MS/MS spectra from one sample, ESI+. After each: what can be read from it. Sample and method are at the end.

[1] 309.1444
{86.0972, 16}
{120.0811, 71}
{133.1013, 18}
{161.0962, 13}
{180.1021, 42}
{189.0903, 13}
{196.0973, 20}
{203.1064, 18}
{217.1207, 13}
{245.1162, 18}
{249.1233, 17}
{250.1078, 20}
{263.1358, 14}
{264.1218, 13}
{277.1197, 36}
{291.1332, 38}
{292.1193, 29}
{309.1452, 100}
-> C15H21N2O5+; most likely C15H20N2O5 as [M+H]+. No structure assigned. Confidence 0.97. Retention time: 248 s.
Structure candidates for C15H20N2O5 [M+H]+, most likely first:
  COC(=O)C(Cc1ccccc1)NC(=O)CCC(N)C(=O)O (in silico) (16%)
  none of these (84%)

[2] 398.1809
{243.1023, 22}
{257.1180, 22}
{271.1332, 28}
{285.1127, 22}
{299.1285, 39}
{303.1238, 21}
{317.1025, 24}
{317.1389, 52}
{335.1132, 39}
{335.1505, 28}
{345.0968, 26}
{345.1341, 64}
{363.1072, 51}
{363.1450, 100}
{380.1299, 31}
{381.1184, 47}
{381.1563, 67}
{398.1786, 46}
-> Composition C19H28NO8+; not identified further. Confidence 1.00. Retention time: 247 s.

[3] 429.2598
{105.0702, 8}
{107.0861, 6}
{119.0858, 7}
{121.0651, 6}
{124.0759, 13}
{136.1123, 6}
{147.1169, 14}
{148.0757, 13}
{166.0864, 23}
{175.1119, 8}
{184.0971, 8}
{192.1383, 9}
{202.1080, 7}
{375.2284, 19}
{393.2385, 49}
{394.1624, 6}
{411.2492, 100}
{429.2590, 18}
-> C21H37N2O7+; most likely C21H36N2O7 as [M+H]+. No structure assigned. Confidence 0.97. Retention time: 246 s.

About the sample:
Source given for the study: environmental samples
MS platform: Q Exactive
Preparation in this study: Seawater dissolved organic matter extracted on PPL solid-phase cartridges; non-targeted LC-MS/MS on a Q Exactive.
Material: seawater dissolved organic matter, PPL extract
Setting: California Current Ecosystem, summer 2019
Extract: PPL solid-phase extraction
Dataset: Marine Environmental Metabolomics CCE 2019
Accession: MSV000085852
